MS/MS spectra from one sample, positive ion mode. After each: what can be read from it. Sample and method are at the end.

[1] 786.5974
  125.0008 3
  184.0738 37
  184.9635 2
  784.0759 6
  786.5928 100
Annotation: Level 3: PC 36:2 | C44H84NO8P | [M+H]+. Only the total of carbons and double bonds is known. Retention time: 7.1 min.
Fragment ions: 786.5928 = C44H85NO8P+ (precursor); 184.0738 = C5H15NO4P+; 125.0008 = C2H6O4P+

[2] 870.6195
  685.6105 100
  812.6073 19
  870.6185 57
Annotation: phosphatidylserine; PS 42:3; C48H88NO10P; [M+H]+. Retention time: 7.2 min.

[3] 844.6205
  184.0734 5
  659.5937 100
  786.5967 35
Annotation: Lipid HexCer 42:4;O3 (C48H87NO9, [M+Na]+); chains and positions are not fixed. Another ion of the same compound would help confirm this. Retention time: 7.0 min.
Fragment ions: 184.0734 = C10H11NNaO+

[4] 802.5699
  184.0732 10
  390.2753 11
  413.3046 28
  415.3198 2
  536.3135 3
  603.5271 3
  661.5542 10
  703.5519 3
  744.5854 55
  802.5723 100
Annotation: Composition C47H81NO7P+; not identified further. Retention time: 7.2 min.
Fragment ions: 802.5723 = C47H81NO7P+ (precursor); 536.3135 = C29H47NO6P+; 415.3198 = C27H43O3+; 390.2753 = C20H41NO4P+; 184.0732 = C5H15NO4P+

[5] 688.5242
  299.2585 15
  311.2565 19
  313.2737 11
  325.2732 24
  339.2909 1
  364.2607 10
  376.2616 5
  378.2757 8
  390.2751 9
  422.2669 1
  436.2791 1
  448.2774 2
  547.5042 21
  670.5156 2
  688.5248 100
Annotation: Likely formula C38H74NO7P ([M+H]+, ion C38H75NO7P+). Retention time: 7.0 min.
Fragment ions: 688.5248 = C38H75NO7P+ (precursor); 670.5156 = C38H73NO6P+ (H2O lost); 422.2669 = C20H41NO6P+; 390.2751 = C20H41NO4P+; 378.2757 = C19H41NO4P+; 364.2607 = C18H39NO4P+; 339.2909 = C21H39O3+; 325.2732 = C20H37O3+; 313.2737 = C19H37O3+; 311.2565 = C19H35O3+; 299.2585 = C18H35O3+

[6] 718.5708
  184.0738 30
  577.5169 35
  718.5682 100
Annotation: [M+H]+ of PC O-32:1, C40H80NO7P (rule-based lipid annotation). Only the total of carbons and double bonds is known. Retention time: 7.2 min.
Fragment ions: 718.5682 = C40H81NO7P+ (precursor); 577.5169 = C37H69O4+ (C3H12NO3P lost); 184.0738 = C5H15NO4P+

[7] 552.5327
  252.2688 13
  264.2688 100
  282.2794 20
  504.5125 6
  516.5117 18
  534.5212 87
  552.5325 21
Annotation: Fragments are those of a ceramide. Mass fits Cer 18:1;O2/17:0, C35H69NO3, as [M+H]+. Retention time: 7.2 min.
Fragment ions: 552.5325 = C35H70NO3+ (precursor); 534.5212 = C35H68NO2+ (H2O lost); 516.5117 = C35H66NO+ (2 H2O lost); 504.5125 = C34H66NO+ (CH4O2 lost); 282.2794 = C18H36NO+; 264.2688 = C18H34N+; 252.2688 = C17H34N+

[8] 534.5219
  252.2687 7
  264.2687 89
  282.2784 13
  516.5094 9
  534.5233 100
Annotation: Composition C35H68NO2+; not identified further. Retention time: 7.2 min.
Fragment ions: 534.5233 = C35H68NO2+ (precursor); 282.2784 = C18H36NO+; 264.2687 = C18H34N+; 252.2687 = C17H34N+

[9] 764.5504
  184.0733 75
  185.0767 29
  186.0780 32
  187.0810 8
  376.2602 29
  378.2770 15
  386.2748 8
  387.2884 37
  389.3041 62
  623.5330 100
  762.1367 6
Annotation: Composition C44H79NO7P+; not identified further. Retention time: 7.1 min.
Fragment ions: 389.3041 = C25H41O3+; 387.2884 = C25H39O3+; 376.2602 = C19H39NO4P+; 184.0733 = C5H15NO4P+

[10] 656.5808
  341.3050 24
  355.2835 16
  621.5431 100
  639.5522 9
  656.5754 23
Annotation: Best ion formula, uncertain: C39H78NO6+. Retention time: 7.2 min.
Fragment ions: 656.5754 = C39H78NO6+ (precursor); 639.5522 = C39H75O6+ (NH3 lost); 621.5431 = C39H73O5+ (H2O + NH3 lost); 355.2835 = C21H39O4+; 341.3050 = C21H41O3+

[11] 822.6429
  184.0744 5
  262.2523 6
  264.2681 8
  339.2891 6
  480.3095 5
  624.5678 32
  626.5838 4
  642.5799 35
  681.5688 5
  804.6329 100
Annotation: Lipid HexCer 42:4;O3 (C48H87NO9, [M+H]+); chains and positions are not fixed. Retention time: 7.0 min.
Fragment ions: 804.6329 = C48H86NO8+ (H2O lost); 681.5688 = C41H77O7+ (C7H11NO2 lost); 339.2891 = C21H39O3+; 264.2681 = C18H34N+; 262.2523 = C18H32N+

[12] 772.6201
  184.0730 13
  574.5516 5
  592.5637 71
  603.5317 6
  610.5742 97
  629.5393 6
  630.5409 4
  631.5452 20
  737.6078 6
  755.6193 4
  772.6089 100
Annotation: Likely formula C44H85NO9 ([M+H]+, ion C44H86NO9+). Class: Sphingolipids. Retention time: 7.1 min.
Fragment ions: 629.5393 = C37H73O7+ (C7H13NO2 lost); 610.5742 = C38H76NO4+ (C6H10O5 lost); 592.5637 = C38H74NO3+ (C6H12O6 lost); 184.0730 = C9H12O4+•

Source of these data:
Organism: Mus musculus
This injection: material: sciatic nerve; time: 36 weeks of age; method: QTOF positive mode; strain: BL6 (C57BL/6J); genotype: db/+ heterozygote; treatment: high-fat diet (54% kcal lard)
Data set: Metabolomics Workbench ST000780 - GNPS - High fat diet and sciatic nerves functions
